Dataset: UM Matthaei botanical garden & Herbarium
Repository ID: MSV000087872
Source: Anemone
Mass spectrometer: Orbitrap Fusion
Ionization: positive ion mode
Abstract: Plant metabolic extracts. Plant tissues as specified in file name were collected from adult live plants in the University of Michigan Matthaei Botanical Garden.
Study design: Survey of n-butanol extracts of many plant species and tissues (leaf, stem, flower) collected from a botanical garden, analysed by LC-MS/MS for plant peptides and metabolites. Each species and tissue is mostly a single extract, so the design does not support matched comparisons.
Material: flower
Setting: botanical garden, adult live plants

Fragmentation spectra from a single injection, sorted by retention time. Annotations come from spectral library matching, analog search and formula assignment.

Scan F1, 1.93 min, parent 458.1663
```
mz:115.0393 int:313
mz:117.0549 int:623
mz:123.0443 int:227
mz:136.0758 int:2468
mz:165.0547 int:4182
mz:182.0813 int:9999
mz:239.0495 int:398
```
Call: Composition C20H28NO11+; not identified further. Class: Carboxylic acids and derivatives.
Peaks:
- 182.0813 C9H12NO3+
- 165.0547 C9H9O3+
- 136.0758 C8H10NO+
- 117.0549 C5H9O3+

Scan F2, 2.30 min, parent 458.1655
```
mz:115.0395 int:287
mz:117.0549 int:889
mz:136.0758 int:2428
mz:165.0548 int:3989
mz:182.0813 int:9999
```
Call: Composition C20H28NO11+; not identified further. Class: Carboxylic acids and derivatives.
Peaks:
- 182.0813 C9H12NO3+
- 165.0548 C9H9O3+
- 136.0758 C8H10NO+
- 117.0549 C5H9O3+

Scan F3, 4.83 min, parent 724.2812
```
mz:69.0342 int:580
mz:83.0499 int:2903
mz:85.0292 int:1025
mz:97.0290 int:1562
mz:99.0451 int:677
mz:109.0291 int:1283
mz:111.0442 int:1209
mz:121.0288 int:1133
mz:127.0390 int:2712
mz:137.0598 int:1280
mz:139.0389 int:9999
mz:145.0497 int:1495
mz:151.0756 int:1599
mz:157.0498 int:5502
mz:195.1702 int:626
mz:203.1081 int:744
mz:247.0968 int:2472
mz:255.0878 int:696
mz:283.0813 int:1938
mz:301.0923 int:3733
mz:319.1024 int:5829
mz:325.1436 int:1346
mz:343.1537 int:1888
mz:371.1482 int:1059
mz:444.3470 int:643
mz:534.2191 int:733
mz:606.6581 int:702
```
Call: C34H46NO16+; most likely C34H42O16 as [M+NH4]+. No structure assigned.
Peaks:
- 534.2191 C23H36NO13+
- 371.1482 C21H23O6+
- 343.1537 C20H23O5+
- 325.1436 C20H21O4+
- 319.1024 C13H19O9+
- 301.0923 C13H17O8+
- 283.0813 C13H15O7+
- 255.0878 C12H15O6+
- 247.0968 C14H15O4+
- 157.0498 C7H9O4+
- 151.0756 C9H11O2+
- 145.0497 C6H9O4+
- 139.0389 C7H7O3+
- 137.0598 C8H9O2+
- 127.0390 C6H7O3+
- 121.0288 C7H5O2+
- 111.0442 C6H7O2+
- 109.0291 C6H5O2+
- 99.0451 C5H7O2+
- 97.0290 C5H5O2+
- 85.0292 C4H5O2+
- 83.0499 C5H7O+
- 69.0342 C4H5O+

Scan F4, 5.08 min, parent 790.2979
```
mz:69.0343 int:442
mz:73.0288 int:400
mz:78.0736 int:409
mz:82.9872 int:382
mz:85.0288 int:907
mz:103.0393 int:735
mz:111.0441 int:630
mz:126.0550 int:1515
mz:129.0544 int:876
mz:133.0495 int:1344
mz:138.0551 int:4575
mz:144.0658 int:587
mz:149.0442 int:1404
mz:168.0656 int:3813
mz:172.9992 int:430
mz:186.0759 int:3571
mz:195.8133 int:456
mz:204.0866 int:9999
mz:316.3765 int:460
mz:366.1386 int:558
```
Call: Composition C31H52NO22+; not identified further. Class: Organooxygen compounds.
Peaks:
- 366.1386 C14H24NO10+
- 204.0866 C8H14NO5+
- 186.0759 C8H12NO4+
- 168.0656 C8H10NO3+
- 149.0442 C5H9O5+
- 144.0658 C6H10NO3+
- 138.0551 C7H8NO2+
- 133.0495 C5H9O4+
- 129.0544 C6H9O3+
- 126.0550 C6H8NO2+
- 111.0441 C6H7O2+
- 103.0393 C4H7O3+
- 85.0288 C4H5O2+
- 73.0288 C3H5O2+
- 69.0343 C4H5O+

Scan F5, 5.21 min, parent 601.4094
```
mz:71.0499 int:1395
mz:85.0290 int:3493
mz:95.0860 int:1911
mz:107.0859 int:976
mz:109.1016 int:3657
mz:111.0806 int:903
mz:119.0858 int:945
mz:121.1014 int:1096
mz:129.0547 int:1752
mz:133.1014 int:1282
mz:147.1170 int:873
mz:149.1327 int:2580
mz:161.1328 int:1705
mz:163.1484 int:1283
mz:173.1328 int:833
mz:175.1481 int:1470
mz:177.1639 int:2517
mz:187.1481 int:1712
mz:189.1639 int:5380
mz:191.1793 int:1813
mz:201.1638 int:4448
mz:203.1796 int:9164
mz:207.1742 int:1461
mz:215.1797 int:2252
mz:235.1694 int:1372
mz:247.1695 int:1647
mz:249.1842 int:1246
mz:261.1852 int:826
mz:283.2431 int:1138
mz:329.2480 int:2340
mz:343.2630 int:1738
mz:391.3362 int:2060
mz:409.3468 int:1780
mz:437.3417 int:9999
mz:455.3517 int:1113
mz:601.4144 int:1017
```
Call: Composition C36H57O7+; not identified further. Class: Prenol lipids.
Structure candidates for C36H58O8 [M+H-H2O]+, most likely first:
- CC1OC(OC2CCC3(C)C(CCC4(C)C3CC=C3C5CC(C)(C)CCC5(C(=O)O)CCC34C)C2(C)CO)C(O)C(O)C1O 9%
- CC1OC(OC(=O)C23CCC(C)(C)CC2C2=CCC4C5(C)CCC(O)C(C)(CO)C5CCC4(C)C2(C)CC3)C(O)C(O)C1O (in silico) 3%
- something else 88%
Peaks:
- 601.4144 C36H57O7+ precursor
- 455.3517 C30H47O3+
- 437.3417 C30H45O2+
- 409.3468 C29H45O+
- 391.3362 C29H43+
- 343.2630 C23H35O2+
- 329.2480 C22H33O2+
- 283.2431 C21H31+
- 261.1852 C17H25O2+
- 249.1842 C16H25O2+
- 247.1695 C16H23O2+
- 235.1694 C15H23O2+
- 215.1797 C16H23+
- 207.1742 C14H23O+
- 203.1796 C15H23+
- 201.1638 C15H21+
- 191.1793 C14H23+
- 189.1639 C14H21+
- 187.1481 C14H19+
- 177.1639 C13H21+
- 175.1481 C13H19+
- 173.1328 C13H17+
- 163.1484 C12H19+
- 161.1328 C12H17+
- 149.1327 C11H17+
- 147.1170 C11H15+
- 133.1014 C10H13+
- 129.0547 C6H9O3+
- 121.1014 C9H13+
- 119.0858 C9H11+
- 111.0806 C7H11O+
- 109.1016 C8H13+
- 107.0859 C8H11+
- 95.0860 C7H11+
- 85.0290 C4H5O2+
- 71.0499 C4H7O+

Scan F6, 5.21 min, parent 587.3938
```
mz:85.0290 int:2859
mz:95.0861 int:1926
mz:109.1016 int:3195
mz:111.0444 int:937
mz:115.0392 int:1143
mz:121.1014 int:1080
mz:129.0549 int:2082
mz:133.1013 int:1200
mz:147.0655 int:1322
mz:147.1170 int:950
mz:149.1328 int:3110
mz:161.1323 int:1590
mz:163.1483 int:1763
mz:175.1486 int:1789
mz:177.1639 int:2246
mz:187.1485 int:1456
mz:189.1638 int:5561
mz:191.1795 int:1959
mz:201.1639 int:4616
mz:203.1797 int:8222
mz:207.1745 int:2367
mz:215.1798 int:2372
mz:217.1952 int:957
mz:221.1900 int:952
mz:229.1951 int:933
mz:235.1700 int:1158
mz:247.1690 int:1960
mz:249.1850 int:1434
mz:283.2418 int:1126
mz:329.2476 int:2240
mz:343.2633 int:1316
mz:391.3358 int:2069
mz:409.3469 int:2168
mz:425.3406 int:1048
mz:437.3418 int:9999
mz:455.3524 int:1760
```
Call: Composition C35H55O7+; not identified further. Class: Prenol lipids.
Structure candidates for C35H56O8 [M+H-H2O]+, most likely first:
- Cauloside A, CC1(C)CCC2(C(=O)O)CCC3(C)C(=CCC4C5(C)CCC(OC6OCC(O)C(O)C6O)C(C)(CO)C5CCC43C)C2C1 30%
- something else 70%
Peaks:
- 455.3524 C30H47O3+
- 437.3418 C30H45O2+
- 425.3406 C29H45O2+
- 409.3469 C29H45O+
- 391.3358 C29H43+
- 343.2633 C23H35O2+
- 329.2476 C22H33O2+
- 283.2418 C21H31+
- 249.1850 C16H25O2+
- 247.1690 C16H23O2+
- 235.1700 C15H23O2+
- 229.1951 C17H25+
- 221.1900 C15H25O+
- 217.1952 C16H25+
- 215.1798 C16H23+
- 207.1745 C14H23O+
- 203.1797 C15H23+
- 201.1639 C15H21+
- 191.1795 C14H23+
- 189.1638 C14H21+
- 187.1485 C14H19+
- 177.1639 C13H21+
- 175.1486 C13H19+
- 163.1483 C12H19+
- 161.1323 C12H17+
- 149.1328 C11H17+
- 147.1170 C11H15+
- 147.0655 C6H11O4+
- 133.1013 C10H13+
- 129.0549 C6H9O3+
- 121.1014 C9H13+
- 115.0392 C5H7O3+
- 111.0444 C6H7O2+
- 109.1016 C8H13+
- 95.0861 C7H11+
- 85.0290 C4H5O2+

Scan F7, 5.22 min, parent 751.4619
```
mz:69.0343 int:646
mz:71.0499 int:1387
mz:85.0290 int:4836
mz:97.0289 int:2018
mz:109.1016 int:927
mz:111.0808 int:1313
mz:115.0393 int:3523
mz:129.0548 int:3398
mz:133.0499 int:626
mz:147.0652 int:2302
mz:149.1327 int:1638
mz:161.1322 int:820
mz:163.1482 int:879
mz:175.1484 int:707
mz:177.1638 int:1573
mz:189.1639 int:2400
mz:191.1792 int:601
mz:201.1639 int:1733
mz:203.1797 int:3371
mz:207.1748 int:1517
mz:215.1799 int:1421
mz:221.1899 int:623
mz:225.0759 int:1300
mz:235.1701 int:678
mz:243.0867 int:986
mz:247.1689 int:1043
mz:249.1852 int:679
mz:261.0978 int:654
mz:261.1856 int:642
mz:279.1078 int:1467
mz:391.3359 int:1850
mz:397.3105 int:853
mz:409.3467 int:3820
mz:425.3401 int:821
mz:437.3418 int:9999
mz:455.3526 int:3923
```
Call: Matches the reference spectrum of alpha-Hederin. Formula C41H66O12, ion [M+H]+, structure CC1OC(OC2C(OC3CCC4(C)C(CCC5(C)C4CC=C4C6CC(C)(C)CCC6(C(=O)O)CCC45C)C3(C)CO)OCC(O)C2O)C(O)C(O)C1O. A positional isomer or stereoisomer could give the same spectrum.
Peaks:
- 455.3526 C30H47O3+
- 437.3418 C30H45O2+
- 409.3467 C29H45O+
- 279.1078 C11H19O8+
- 249.1852 C16H25O2+
- 247.1689 C16H23O2+
- 243.0867 C11H15O6+
- 225.0759 C11H13O5+
- 215.1799 C16H23+
- 207.1748 C14H23O+
- 203.1797 C15H23+
- 201.1639 C15H21+
- 191.1792 C14H23+
- 189.1639 C14H21+
- 177.1638 C13H21+
- 149.1327 C11H17+
- 147.0652 C6H11O4+
- 129.0548 C6H9O3+
- 115.0393 C5H7O3+
- 111.0808 C7H11O+
- 109.1016 C8H13+
- 97.0289 C5H5O2+
- 85.0290 C4H5O2+
- 71.0499 C4H7O+

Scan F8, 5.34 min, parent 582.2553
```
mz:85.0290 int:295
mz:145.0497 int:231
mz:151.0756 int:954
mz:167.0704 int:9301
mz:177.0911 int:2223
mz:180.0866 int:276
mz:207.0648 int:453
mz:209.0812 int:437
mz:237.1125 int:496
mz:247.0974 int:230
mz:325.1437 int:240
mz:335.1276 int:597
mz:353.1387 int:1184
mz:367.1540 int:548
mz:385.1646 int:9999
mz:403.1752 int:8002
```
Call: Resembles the [M+NH4]+ spectrum of Styraxlignolide f (COc1ccc(CC2C(=O)OCC2Cc2ccc(OC3OC(CO)C(O)C(O)C3O)c(OC)c2)cc1OC, m/z 552.2439); the precursor differs by +CH2O. So [M+NH4]+ of C28H36O12. The scaffold is a hypothesis.
Peaks:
- 403.1752 C22H27O7+
- 385.1646 C22H25O6+
- 237.1125 C13H17O4+
- 209.0812 C11H13O4+
- 207.0648 C11H11O4+
- 180.0866 C6H14NO5+
- 177.0911 C11H13O2+
- 167.0704 C9H11O3+
- 151.0756 C9H11O2+
- 85.0290 C4H5O2+

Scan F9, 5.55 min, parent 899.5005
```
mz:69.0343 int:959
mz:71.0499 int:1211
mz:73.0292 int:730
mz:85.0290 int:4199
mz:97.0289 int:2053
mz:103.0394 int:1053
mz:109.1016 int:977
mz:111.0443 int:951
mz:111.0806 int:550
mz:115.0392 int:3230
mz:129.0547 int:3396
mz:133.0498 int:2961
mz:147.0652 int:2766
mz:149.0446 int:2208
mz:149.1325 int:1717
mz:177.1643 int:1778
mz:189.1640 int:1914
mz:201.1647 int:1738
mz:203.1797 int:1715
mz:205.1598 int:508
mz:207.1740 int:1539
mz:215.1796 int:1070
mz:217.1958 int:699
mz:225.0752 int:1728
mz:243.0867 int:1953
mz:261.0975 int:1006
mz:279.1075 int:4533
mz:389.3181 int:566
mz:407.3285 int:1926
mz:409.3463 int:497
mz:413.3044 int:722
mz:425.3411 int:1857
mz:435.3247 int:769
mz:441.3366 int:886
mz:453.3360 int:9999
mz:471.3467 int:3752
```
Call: C46H75O17+; most likely C46H74O17 as [M+H]+. No structure assigned.
Peaks:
- 471.3467 C30H47O4+
- 453.3360 C30H45O3+
- 441.3366 C29H45O3+
- 435.3247 C30H43O2+
- 425.3411 C29H45O2+
- 413.3044 C27H41O3+
- 409.3463 C29H45O+
- 279.1075 C11H19O8+
- 261.0975 C11H17O7+
- 243.0867 C11H15O6+
- 225.0752 C11H13O5+
- 217.1958 C16H25+
- 215.1796 C16H23+
- 207.1740 C14H23O+
- 205.1598 C14H21O+
- 203.1797 C15H23+
- 201.1647 C15H21+
- 189.1640 C14H21+
- 177.1643 C13H21+
- 149.1325 C11H17+
- 149.0446 C5H9O5+
- 147.0652 C6H11O4+
- 133.0498 C5H9O4+
- 129.0547 C6H9O3+
- 115.0392 C5H7O3+
- 111.0806 C7H11O+
- 111.0443 C6H7O2+
- 109.1016 C8H13+
- 103.0394 C4H7O3+
- 97.0289 C5H5O2+
- 85.0290 C4H5O2+
- 73.0292 C3H5O2+
- 71.0499 C4H7O+
- 69.0343 C4H5O+

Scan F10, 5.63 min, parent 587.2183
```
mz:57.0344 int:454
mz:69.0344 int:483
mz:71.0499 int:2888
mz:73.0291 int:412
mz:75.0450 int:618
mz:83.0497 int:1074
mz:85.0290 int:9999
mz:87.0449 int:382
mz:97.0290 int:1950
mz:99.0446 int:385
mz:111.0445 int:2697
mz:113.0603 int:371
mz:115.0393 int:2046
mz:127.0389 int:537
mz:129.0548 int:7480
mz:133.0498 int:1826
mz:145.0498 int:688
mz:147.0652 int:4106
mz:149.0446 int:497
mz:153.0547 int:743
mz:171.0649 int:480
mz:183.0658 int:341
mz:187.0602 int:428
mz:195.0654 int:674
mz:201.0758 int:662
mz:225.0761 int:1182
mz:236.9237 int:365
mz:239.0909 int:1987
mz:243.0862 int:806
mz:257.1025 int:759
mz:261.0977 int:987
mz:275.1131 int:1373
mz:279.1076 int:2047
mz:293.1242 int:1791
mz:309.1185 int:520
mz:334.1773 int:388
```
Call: Ion formula probably C23H39O17+. Class: Organooxygen compounds.
Peaks:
- 309.1185 C12H21O9+
- 293.1242 C12H21O8+
- 279.1076 C11H19O8+
- 275.1131 C12H19O7+
- 261.0977 C11H17O7+
- 257.1025 C12H17O6+
- 243.0862 C11H15O6+
- 239.0909 C12H15O5+
- 225.0761 C11H13O5+
- 201.0758 C9H13O5+
- 195.0654 C10H11O4+
- 187.0602 C8H11O5+
- 171.0649 C8H11O4+
- 153.0547 C8H9O3+
- 149.0446 C5H9O5+
- 147.0652 C6H11O4+
- 145.0498 C6H9O4+
- 133.0498 C5H9O4+
- 129.0548 C6H9O3+
- 127.0389 C6H7O3+
- 115.0393 C5H7O3+
- 111.0445 C6H7O2+
- 97.0290 C5H5O2+
- 85.0290 C4H5O2+
- 83.0497 C5H7O+
- 75.0450 C3H7O2+
- 73.0291 C3H5O2+
- 71.0499 C4H7O+
- 69.0344 C4H5O+
- 57.0344 C3H5O+

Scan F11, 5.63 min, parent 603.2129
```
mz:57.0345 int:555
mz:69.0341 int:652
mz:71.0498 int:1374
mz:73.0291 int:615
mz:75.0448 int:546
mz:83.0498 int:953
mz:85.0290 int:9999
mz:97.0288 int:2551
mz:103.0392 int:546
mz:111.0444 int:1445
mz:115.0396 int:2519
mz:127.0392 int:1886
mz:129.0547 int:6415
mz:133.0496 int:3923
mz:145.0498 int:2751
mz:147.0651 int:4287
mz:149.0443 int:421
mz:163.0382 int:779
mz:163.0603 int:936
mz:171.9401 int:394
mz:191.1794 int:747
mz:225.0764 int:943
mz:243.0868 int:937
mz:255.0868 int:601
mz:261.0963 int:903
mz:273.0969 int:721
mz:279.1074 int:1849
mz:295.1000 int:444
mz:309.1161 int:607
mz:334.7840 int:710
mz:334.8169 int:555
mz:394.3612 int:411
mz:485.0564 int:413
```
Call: Composition C23H39O18+; not identified further. Class: Organooxygen compounds.
Peaks:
- 279.1074 C11H19O8+
- 273.0969 C12H17O7+
- 261.0963 C11H17O7+
- 255.0868 C12H15O6+
- 243.0868 C11H15O6+
- 225.0764 C11H13O5+
- 191.1794 C14H23+
- 163.0603 C6H11O5+
- 163.0382 C9H7O3+
- 149.0443 C5H9O5+
- 147.0651 C6H11O4+
- 145.0498 C6H9O4+
- 133.0496 C5H9O4+
- 129.0547 C6H9O3+
- 127.0392 C6H7O3+
- 115.0396 C5H7O3+
- 111.0444 C6H7O2+
- 103.0392 C4H7O3+
- 97.0288 C5H5O2+
- 85.0290 C4H5O2+
- 83.0498 C5H7O+
- 75.0448 C3H7O2+
- 73.0291 C3H5O2+
- 71.0498 C4H7O+
- 69.0341 C4H5O+
- 57.0345 C3H5O+

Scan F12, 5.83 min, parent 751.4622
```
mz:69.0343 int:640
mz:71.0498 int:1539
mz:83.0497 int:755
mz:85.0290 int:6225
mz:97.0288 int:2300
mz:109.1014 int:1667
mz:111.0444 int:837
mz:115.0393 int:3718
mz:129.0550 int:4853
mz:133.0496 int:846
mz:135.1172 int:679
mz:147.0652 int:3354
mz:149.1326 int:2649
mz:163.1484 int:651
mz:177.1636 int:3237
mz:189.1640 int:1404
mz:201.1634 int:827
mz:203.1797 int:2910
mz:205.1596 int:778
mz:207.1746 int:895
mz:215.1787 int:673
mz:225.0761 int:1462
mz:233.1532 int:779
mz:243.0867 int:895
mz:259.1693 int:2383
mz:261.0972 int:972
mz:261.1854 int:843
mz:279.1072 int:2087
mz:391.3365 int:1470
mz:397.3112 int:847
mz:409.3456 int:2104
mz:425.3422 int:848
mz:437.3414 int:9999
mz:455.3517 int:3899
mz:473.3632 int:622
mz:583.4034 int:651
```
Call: [M+H]+ of C41H66O12: alpha-Hederin, CC1OC(OC2C(OC3CCC4(C)C(CCC5(C)C4CC=C4C6CC(C)(C)CCC6(C(=O)O)CCC45C)C3(C)CO)OCC(O)C2O)C(O)C(O)C1O, or an isomer much like it. Class: Prenol lipids.
Structure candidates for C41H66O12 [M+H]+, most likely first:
- alpha-Hederin, CC1OC(OC2C(OC3CCC4(C)C(CCC5(C)C4CC=C4C6CC(C)(C)CCC6(C(=O)O)CCC45C)C3(C)CO)OCC(O)C2O)C(O)C(O)C1O 22%
- Pulchinenoside A, C=C(C)C1CCC2(C(=O)O)CCC3(C)C(CCC4C5(C)CCC(OC6OCC(O)C(O)C6OC6OC(C)C(O)C(O)C6O)C(C)(CO)C5CCC43C)C12 7%
- CC1OC(OC2COC(OC3CCC4(C)C(CCC5(C)C4CC=C4C6CC(C)(C)CCC6(C(=O)O)CCC45C)C3(C)CO)C(O)C2O)C(O)C(O)C1O 4%
- something else 67%
Peaks:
- 583.4034 C29H59O11+
- 473.3632 C30H49O4+
- 455.3517 C30H47O3+
- 437.3414 C30H45O2+
- 425.3422 C29H45O2+
- 409.3456 C29H45O+
- 397.3112 C27H41O2+
- 391.3365 C29H43+
- 279.1072 C11H19O8+
- 261.1854 C17H25O2+
- 261.0972 C11H17O7+
- 259.1693 C17H23O2+
- 243.0867 C11H15O6+
- 233.1532 C15H21O2+
- 225.0761 C11H13O5+
- 215.1787 C16H23+
- 207.1746 C14H23O+
- 205.1596 C14H21O+
- 203.1797 C15H23+
- 201.1634 C15H21+
- 189.1640 C14H21+
- 177.1636 C13H21+
- 163.1484 C12H19+
- 149.1326 C11H17+
- 147.0652 C6H11O4+
- 135.1172 C10H15+
- 133.0496 C5H9O4+
- 129.0550 C6H9O3+
- 115.0393 C5H7O3+
- 111.0444 C6H7O2+
- 109.1014 C8H13+
- 97.0288 C5H5O2+
- 85.0290 C4H5O2+
- 83.0497 C5H7O+
- 71.0498 C4H7O+
- 69.0343 C4H5O+

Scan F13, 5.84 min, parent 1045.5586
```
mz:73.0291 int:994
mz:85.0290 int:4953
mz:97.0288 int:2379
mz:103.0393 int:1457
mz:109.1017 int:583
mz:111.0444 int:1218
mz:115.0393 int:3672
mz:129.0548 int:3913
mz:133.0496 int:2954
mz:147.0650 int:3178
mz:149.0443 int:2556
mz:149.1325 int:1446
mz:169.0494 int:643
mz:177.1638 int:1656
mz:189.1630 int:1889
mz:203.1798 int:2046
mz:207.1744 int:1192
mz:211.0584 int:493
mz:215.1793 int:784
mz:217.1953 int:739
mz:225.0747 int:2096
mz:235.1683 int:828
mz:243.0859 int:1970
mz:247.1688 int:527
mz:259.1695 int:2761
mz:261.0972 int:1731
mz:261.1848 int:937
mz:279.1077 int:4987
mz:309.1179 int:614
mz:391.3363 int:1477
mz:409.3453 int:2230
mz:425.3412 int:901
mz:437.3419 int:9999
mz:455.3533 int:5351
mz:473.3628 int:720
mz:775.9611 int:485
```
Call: C52H85O21+; most likely C52H84O21 as [M+H]+. No structure assigned. Class: Prenol lipids.
Peaks:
- 473.3628 C30H49O4+
- 455.3533 C30H47O3+
- 437.3419 C30H45O2+
- 425.3412 C29H45O2+
- 409.3453 C29H45O+
- 391.3363 C29H43+
- 309.1179 C12H21O9+
- 279.1077 C11H19O8+
- 261.1848 C17H25O2+
- 261.0972 C11H17O7+
- 259.1695 C17H23O2+
- 247.1688 C16H23O2+
- 243.0859 C11H15O6+
- 235.1683 C15H23O2+
- 217.1953 C16H25+
- 215.1793 C16H23+
- 207.1744 C14H23O+
- 203.1798 C15H23+
- 177.1638 C13H21+
- 169.0494 C8H9O4+
- 149.1325 C11H17+
- 149.0443 C5H9O5+
- 147.0650 C6H11O4+
- 133.0496 C5H9O4+
- 129.0548 C6H9O3+
- 115.0393 C5H7O3+
- 111.0444 C6H7O2+
- 109.1017 C8H13+
- 103.0393 C4H7O3+
- 97.0288 C5H5O2+
- 85.0290 C4H5O2+
- 73.0291 C3H5O2+

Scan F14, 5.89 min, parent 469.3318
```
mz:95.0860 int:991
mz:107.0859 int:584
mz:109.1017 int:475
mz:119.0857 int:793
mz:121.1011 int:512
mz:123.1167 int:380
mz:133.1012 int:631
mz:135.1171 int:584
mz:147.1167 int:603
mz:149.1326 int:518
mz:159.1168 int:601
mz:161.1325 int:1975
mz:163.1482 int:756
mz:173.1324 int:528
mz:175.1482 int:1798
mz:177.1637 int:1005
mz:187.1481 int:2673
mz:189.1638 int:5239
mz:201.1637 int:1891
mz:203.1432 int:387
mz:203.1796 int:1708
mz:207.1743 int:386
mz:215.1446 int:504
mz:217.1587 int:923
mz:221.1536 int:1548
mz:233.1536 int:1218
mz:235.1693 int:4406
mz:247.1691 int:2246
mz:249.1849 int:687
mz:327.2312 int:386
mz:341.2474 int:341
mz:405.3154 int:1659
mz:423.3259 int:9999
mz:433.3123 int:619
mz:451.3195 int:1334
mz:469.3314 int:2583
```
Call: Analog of Hederagenin (CC1(C)CCC2(C(=O)O)CCC3(C)C(=CCC4C5(C)CCC(O)C(C)(CO)C5CCC43C)C2C1); mass difference -4.0313, -H4. Ion C30H45O4+, neutral C30H44O4. The formula is firmer than the structure.
Peaks:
- 469.3314 C30H45O4+ precursor
- 451.3195 C30H43O3+ (H2O lost)
- 433.3123 C30H41O2+ (2 H2O lost)
- 423.3259 C29H43O2+ (CH2O2 lost)
- 405.3154 C29H41O+ (CH2O2 + H2O lost)
- 327.2312 C22H31O2+
- 247.1691 C16H23O2+
- 217.1587 C15H21O+
- 207.1743 C14H23O+
- 203.1796 C15H23+
- 203.1432 C14H19O+
- 201.1637 C15H21+
- 189.1638 C14H21+
- 187.1481 C14H19+
- 177.1637 C13H21+
- 175.1482 C13H19+
- 173.1324 C13H17+
- 163.1482 C12H19+
- 161.1325 C12H17+
- 159.1168 C12H15+
- 149.1326 C11H17+
- 147.1167 C11H15+
- 135.1171 C10H15+
- 133.1012 C10H13+
- 123.1167 C9H15+
- 121.1011 C9H13+
- 119.0857 C9H11+
- 109.1017 C8H13+
- 107.0859 C8H11+
- 95.0860 C7H11+

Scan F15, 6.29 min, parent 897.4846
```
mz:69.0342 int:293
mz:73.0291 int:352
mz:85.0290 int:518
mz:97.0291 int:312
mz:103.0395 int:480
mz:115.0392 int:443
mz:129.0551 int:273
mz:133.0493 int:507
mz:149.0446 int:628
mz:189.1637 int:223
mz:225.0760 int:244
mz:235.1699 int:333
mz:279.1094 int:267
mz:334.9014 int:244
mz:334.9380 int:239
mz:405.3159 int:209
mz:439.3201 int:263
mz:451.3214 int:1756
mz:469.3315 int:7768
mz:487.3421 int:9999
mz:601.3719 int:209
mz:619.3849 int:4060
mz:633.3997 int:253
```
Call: C46H73O17+; most likely C46H72O17 as [M+H]+. No structure assigned. Class: Prenol lipids.
Peaks:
- 619.3849 C35H55O9+
- 487.3421 C30H47O5+
- 469.3315 C30H45O4+
- 451.3214 C30H43O3+
- 149.0446 C5H9O5+
- 133.0493 C5H9O4+
- 115.0392 C5H7O3+
- 103.0395 C4H7O3+
- 85.0290 C4H5O2+

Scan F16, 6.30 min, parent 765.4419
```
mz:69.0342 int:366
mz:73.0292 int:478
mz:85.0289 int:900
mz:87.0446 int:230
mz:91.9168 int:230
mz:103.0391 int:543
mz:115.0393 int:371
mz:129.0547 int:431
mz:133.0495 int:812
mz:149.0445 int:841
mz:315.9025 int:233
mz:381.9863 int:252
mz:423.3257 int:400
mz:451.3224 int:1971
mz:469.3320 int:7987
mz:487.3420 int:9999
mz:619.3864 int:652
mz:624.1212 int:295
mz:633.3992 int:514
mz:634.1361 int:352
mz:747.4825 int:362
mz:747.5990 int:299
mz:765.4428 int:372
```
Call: C41H65O13+; most likely C41H64O13 as [M+H]+. No structure assigned.
Peaks:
- 765.4428 C41H65O13+ precursor
- 633.3992 C36H57O9+
- 619.3864 C35H55O9+
- 487.3420 C30H47O5+
- 469.3320 C30H45O4+
- 451.3224 C30H43O3+
- 149.0445 C5H9O5+
- 133.0495 C5H9O4+
- 129.0547 C6H9O3+
- 103.0391 C4H7O3+
- 85.0289 C4H5O2+
- 73.0292 C3H5O2+

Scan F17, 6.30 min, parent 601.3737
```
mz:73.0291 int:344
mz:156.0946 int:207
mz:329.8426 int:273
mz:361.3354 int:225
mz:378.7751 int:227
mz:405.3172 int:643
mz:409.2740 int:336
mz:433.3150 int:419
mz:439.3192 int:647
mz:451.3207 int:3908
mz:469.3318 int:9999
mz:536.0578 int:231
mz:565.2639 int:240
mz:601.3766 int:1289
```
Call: Composition C35H53O8+; not identified further.
Peaks:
- 601.3766 C35H53O8+ precursor
- 469.3318 C30H45O4+
- 451.3207 C30H43O3+
- 439.3192 C29H43O3+
- 433.3150 C23H45O7+
- 405.3172 C29H41O+

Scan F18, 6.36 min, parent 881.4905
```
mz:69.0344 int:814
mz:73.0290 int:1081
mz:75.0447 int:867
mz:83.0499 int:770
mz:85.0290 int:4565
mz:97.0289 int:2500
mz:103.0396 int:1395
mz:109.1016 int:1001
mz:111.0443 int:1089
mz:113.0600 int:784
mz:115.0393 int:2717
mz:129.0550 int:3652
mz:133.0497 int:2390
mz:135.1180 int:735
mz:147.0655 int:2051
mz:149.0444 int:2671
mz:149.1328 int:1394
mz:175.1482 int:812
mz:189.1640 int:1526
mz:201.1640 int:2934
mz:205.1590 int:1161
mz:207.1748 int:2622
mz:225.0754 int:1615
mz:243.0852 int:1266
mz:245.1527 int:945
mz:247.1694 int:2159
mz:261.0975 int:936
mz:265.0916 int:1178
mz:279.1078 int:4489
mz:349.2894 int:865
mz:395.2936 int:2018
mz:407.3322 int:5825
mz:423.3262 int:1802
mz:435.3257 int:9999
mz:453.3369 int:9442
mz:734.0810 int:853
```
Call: Composition C46H73O16+; not identified further.
Peaks:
- 453.3369 C30H45O3+
- 435.3257 C30H43O2+
- 423.3262 C29H43O2+
- 407.3322 C29H43O+
- 395.2936 C27H39O2+
- 349.2894 C26H37+
- 279.1078 C11H19O8+
- 265.0916 C10H17O8+
- 261.0975 C11H17O7+
- 247.1694 C16H23O2+
- 245.1527 C16H21O2+
- 225.0754 C11H13O5+
- 207.1748 C14H23O+
- 205.1590 C14H21O+
- 201.1640 C15H21+
- 189.1640 C14H21+
- 175.1482 C13H19+
- 149.1328 C11H17+
- 149.0444 C5H9O5+
- 147.0655 C6H11O4+
- 133.0497 C5H9O4+
- 129.0550 C6H9O3+
- 115.0393 C5H7O3+
- 113.0600 C6H9O2+
- 111.0443 C6H7O2+
- 109.1016 C8H13+
- 103.0396 C4H7O3+
- 97.0289 C5H5O2+
- 85.0290 C4H5O2+
- 83.0499 C5H7O+
- 75.0447 C3H7O2+
- 73.0290 C3H5O2+
- 69.0344 C4H5O+
